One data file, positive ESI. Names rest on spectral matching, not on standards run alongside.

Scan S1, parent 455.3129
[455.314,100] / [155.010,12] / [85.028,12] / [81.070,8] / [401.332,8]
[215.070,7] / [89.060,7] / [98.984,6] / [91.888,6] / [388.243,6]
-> Likely formula C27H44O4 ([M+Na]+, ion C27H44NaO4+). This ion alone may not settle the call. It comes off at 5.8 min.
Peak assignments: 455.314 C27H44NaO4+ (precursor) | 85.028 C4H5O2+ | 81.070 C6H9+

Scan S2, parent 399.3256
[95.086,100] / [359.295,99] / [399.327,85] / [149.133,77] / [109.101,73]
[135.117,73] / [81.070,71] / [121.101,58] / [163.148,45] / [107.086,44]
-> Composition C27H43O2+; not identified further. Possibly formed in the source. It comes off at 5.8 min.
Peak assignments: 399.327 C27H43O2+ (precursor) | 359.295 C24H39O2+ loss of C3H4 | 163.148 C12H19+ | 149.133 C11H17+ | 135.117 C10H15+ | 121.101 C9H13+ | 109.101 C8H13+ | 107.086 C8H11+ | 95.086 C7H11+ | 81.070 C6H9+

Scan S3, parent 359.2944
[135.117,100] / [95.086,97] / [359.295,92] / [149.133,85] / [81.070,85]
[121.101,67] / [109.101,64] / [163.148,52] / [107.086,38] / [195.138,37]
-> Composition C24H39O2+; not identified further. It comes off at 5.8 min.
Peak assignments: 359.295 C24H39O2+ (precursor) | 195.138 C12H19O2+ | 163.148 C12H19+ | 149.133 C11H17+ | 135.117 C10H15+ | 121.101 C9H13+ | 109.101 C8H13+ | 107.086 C8H11+ | 95.086 C7H11+ | 81.070 C6H9+

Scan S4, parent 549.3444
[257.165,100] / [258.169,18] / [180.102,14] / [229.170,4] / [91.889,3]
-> No confident match or formula. It comes off at 5.8 min.

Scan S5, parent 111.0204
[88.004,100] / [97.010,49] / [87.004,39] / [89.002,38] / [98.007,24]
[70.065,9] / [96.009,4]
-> Unknown. It comes off at 5.9 min.

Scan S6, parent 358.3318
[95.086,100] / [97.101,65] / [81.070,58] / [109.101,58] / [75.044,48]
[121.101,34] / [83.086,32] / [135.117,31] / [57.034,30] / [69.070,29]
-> Composition C21H44NO3+; not identified further. It comes off at 6.0 min.
Peak assignments: 135.117 C10H15+ | 121.101 C9H13+ | 109.101 C8H13+ | 97.101 C7H13+ | 95.086 C7H11+ | 83.086 C6H11+ | 81.070 C6H9+ | 75.044 C3H7O2+ | 69.070 C5H9+ | 57.034 C3H5O+

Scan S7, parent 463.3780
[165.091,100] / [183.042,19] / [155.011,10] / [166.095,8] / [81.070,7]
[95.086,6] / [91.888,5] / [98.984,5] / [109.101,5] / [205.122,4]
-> Likely formula C29H50O4 ([M+H]+, ion C29H51O4+). It comes off at 6.2 min.
Candidates for C29H50O4 [M+H]+, with the chance of each: 30% Cc1c(C)c2c(c(C)c1O)CCC(C)(CCCC(C)CCCC(C)(O)CCCC(C)(C)O)O2 | 7% CC1=C(C)C(=O)C(CCC(C)(O)CCCC(C)CCCC(C)CCCC(C)CO)=C(C)C1=O | 6% Cc1c(C)c2c(c(C)c1O)CCC(C)(CCCC(C)CC(O)CC(C)CCCC(C)(C)O)O2 | 5% CC1=C(C)C(=O)C(CCC(C)(O)CCCC(C)CCCC(C)CCCC(C)(C)O)=C(C)C1=O | 4% Cc1c(C)c2c(c(C)c1O)CC(OO)C(C)(CCCC(C)CCCC(C)CCCC(C)C)O2 | 48% other
Peak assignments: 165.091 C10H13O2+ | 109.101 C8H13+ | 95.086 C7H11+ | 81.070 C6H9+

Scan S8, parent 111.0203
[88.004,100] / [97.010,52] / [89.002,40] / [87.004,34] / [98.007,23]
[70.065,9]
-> Unknown. It comes off at 6.3 min.

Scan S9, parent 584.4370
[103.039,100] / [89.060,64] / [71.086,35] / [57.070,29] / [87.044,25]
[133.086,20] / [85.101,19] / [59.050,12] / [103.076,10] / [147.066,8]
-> Likely formula C29H58O10 ([M+NH4]+, ion C29H62NO10+). It comes off at 6.3 min.
Candidates for C29H58O10 [M+NH4]+, with the chance of each: 50% CCCCCCCCCCCCCOCCOCCOCCOCCOCCOCCOCCOCC(=O)O | 50% other
Peak assignments: 147.066 C6H11O4+ | 133.086 C6H13O3+ | 103.076 C5H11O2+ | 103.039 C4H7O3+ | 89.060 C4H9O2+ | 87.044 C4H7O2+ | 85.101 C6H13+ | 71.086 C5H11+ | 59.050 C3H7O+ | 57.070 C4H9+

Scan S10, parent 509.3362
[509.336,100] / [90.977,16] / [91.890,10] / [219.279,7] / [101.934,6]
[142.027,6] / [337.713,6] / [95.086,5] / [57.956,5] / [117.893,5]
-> Not annotated. It comes off at 6.4 min.

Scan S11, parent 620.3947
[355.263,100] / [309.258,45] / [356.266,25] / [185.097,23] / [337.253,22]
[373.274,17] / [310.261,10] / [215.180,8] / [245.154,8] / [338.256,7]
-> Likely formula C38H50O6 ([M+NH4]+, ion C38H54NO6+). It comes off at 6.7 min.
Candidates for C38H50O6 [M+NH4]+, with the chance of each: 21% COc1ccc2cc(C(C)C(=O)OC3CCC4(C)C(CCC5C4CC(=O)C4(C)C(C(C)CCC(=O)O)CCC54)C3)ccc2c1 (in silico) | 79% other
Peak assignments: 373.274 C24H37O3+ | 355.263 C24H35O2+ | 337.253 C24H33O+ | 309.258 C23H33+ | 245.154 C16H21O2+ | 215.180 C16H23+ | 185.097 C13H13O+

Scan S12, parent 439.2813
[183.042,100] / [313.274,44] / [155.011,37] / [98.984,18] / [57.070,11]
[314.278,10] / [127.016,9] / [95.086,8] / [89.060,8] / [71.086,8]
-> Likely formula C21H43O7P ([M+H]+, ion C21H44O7P+). It comes off at 6.7 min.
Candidates for C21H43O7P [M+H]+, with the chance of each: 48% CCCCCCCCCCCCCCCC(=O)OCC(O)COP(=O)(O)OCC | 10% CCCCCCCCCCCCCCCC(=O)OCC(O)COP(=O)(OC)OC | 42% other
Peak assignments: 313.274 C19H37O3+ | 183.042 C5H12O5P+ | 155.011 C3H8O5P+ | 127.016 C2H8O4P+ | 98.984 H4O4P+ | 95.086 C7H11+ | 89.060 C4H9O2+ | 71.086 C5H11+ | 57.070 C4H9+

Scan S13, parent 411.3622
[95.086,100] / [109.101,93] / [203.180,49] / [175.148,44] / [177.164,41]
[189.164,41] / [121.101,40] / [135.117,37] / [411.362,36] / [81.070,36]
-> Composition C29H47O+; not identified further. It comes off at 6.7 min.
Peak assignments: 411.362 C29H47O+ (precursor) | 203.180 C15H23+ | 189.164 C14H21+ | 177.164 C13H21+ | 175.148 C13H19+ | 135.117 C10H15+ | 121.101 C9H13+ | 109.101 C8H13+ | 95.086 C7H11+ | 81.070 C6H9+

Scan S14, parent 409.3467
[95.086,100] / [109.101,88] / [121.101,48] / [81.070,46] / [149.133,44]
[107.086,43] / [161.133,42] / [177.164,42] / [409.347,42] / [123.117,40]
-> Composition C29H45O+; not identified further. It comes off at 6.8 min.
Peak assignments: 409.347 C29H45O+ (precursor) | 177.164 C13H21+ | 161.133 C12H17+ | 149.133 C11H17+ | 123.117 C9H15+ | 121.101 C9H13+ | 109.101 C8H13+ | 107.086 C8H11+ | 95.086 C7H11+ | 81.070 C6H9+

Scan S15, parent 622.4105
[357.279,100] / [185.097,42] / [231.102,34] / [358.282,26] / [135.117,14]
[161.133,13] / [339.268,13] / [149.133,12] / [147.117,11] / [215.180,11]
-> Likely formula C38H52O6 ([M+NH4]+, ion C38H56NO6+). It comes off at 6.8 min.
Candidates for C38H52O6 [M+NH4]+, with the chance of each: 9% COc1ccc2cc(C(C)C(=O)OC3CCC4(C)C(C3)CC(O)C3C4CCC4(C)C(C(C)CCC(=O)O)CCC34)ccc2c1 (in silico) | 3% COc1ccc2cc(C(C)C(=O)OC3CCC4(C)C(CCC5C4CC(O)C4(C)C(C(C)CCC(=O)O)CCC54)C3)ccc2c1 (in silico) | 88% other
Peak assignments: 357.279 C24H37O2+ | 339.268 C24H35O+ | 231.102 C14H15O3+ | 215.180 C16H23+ | 185.097 C13H13O+ | 161.133 C12H17+ | 149.133 C11H17+ | 147.117 C11H15+ | 135.117 C10H15+

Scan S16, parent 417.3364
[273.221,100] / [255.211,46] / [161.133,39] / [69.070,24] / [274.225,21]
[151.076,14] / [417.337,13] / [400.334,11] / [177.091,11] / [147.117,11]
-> [M+H]+ of C27H44O3. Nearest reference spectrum Tigogenin, CC1CCC2(OC1)OC1CC3C4CCC5CC(O)CCC5(C)C4CCC3(C)C1C2C; the fit is partial, so an isomer is as likely. It comes off at 6.9 min.
Peak assignments: 417.337 C27H45O3+ (precursor) | 273.221 C19H29O+ | 255.211 C19H27+ | 161.133 C12H17+ | 147.117 C11H15+ | 69.070 C5H9+

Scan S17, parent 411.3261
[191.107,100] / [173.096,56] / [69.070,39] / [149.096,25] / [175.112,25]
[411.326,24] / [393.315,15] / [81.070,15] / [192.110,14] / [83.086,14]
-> Likely formula C28H42O2 ([M+H]+, ion C28H43O2+). It comes off at 7.0 min.
Candidates, with the chance of each: 44% CC(C)C(C)C=CC(C)C1CCC2C3=C(CCC21C)C1(C)CCC(O)CC1=CC3=O as [M+H]+ | 4% Ergosterol peroxide, CC(C)C(C)C=CC(C)C1CCC2C1(C)CCC1C23C=CC2(CC(O)CCC12C)OO3 as [M+H-H2O]+ | 52% other
Peak assignments: 411.326 C28H43O2+ (precursor) | 393.315 C28H41O+ loss of H2O | 191.107 C12H15O2+ | 175.112 C12H15O+ | 173.096 C12H13O+ | 149.096 C10H13O+ | 83.086 C6H11+ | 81.070 C6H9+ | 69.070 C5H9+

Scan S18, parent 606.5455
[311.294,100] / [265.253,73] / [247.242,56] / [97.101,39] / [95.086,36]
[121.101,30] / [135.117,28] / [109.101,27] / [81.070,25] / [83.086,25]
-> Likely formula C38H68O4 ([M+NH4]+, ion C38H72NO4+). It comes off at 7.4 min.
Peak assignments: 311.294 C20H39O2+ | 265.253 C18H33O+ | 247.242 C18H31+ | 135.117 C10H15+ | 121.101 C9H13+ | 109.101 C8H13+ | 97.101 C7H13+ | 95.086 C7H11+ | 83.086 C6H11+ | 81.070 C6H9+

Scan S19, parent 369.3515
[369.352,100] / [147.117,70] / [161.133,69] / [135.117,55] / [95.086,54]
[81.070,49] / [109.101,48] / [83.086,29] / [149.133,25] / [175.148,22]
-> Composition C27H45+; not identified further. It comes off at 7.7 min.
Peak assignments: 369.352 C27H45+ (precursor) | 175.148 C13H19+ | 161.133 C12H17+ | 149.133 C11H17+ | 147.117 C11H15+ | 135.117 C10H15+ | 109.101 C8H13+ | 95.086 C7H11+ | 83.086 C6H11+ | 81.070 C6H9+

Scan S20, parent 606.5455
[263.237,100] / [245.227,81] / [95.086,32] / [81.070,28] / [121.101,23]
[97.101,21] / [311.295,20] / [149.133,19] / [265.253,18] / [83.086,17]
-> Likely formula C38H68O4 ([M+NH4]+, ion C38H72NO4+). It comes off at 7.7 min.
Peak assignments: 311.295 C20H39O2+ | 265.253 C18H33O+ | 263.237 C18H31O+ | 245.227 C18H29+ | 149.133 C11H17+ | 121.101 C9H13+ | 97.101 C7H13+ | 95.086 C7H11+ | 83.086 C6H11+ | 81.070 C6H9+

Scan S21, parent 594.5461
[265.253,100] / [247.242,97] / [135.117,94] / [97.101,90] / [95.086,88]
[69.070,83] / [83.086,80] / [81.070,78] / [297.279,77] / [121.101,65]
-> Likely formula C37H68O4 ([M+NH4]+, ion C37H72NO4+). It comes off at 8.1 min.
Candidates for C37H68O4 [M+NH4]+, with the chance of each: 9% methyl (Z,12R)-12-[(Z)-octadec-9-enoyl]oxyoctadec-9-enoate, CCCCCCCCC=CCCCCCCCC(=O)OC(CC=CCCCCCCCC(=O)OC)CCCCCC | 3% [(Z)-octadec-9-enoyl]oxymethyl (Z)-octadec-9-enoate, CCCCCCCCC=CCCCCCCCC(=O)OCOC(=O)CCCCCCCC=CCCCCCCCC | 88% other
Peak assignments: 297.279 C19H37O2+ | 265.253 C18H33O+ | 247.242 C18H31+ | 135.117 C10H15+ | 121.101 C9H13+ | 97.101 C7H13+ | 95.086 C7H11+ | 83.086 C6H11+ | 81.070 C6H9+ | 69.070 C5H9+

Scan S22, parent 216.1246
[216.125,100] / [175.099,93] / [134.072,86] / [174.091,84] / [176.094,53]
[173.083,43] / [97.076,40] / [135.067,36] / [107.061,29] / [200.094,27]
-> Tentative composition C11H14N5+. This ion alone may not settle the call. It comes off at 8.1 min.
Peak assignments: 216.125 C11H14N5+ (precursor) | 200.094 C10H10N5+ loss of CH4 | 176.094 C8H10N5+ loss of C3H4 | 175.099 C9H11N4+ loss of C2H3N | 174.091 C9H10N4+• | 173.083 C9H9N4+ loss of C2H5N | 135.067 C6H7N4+ loss of C5H7N | 134.072 C7H8N3+ loss of C4H6N2 | 107.061 C6H7N2+ | 97.076 C5H9N2+

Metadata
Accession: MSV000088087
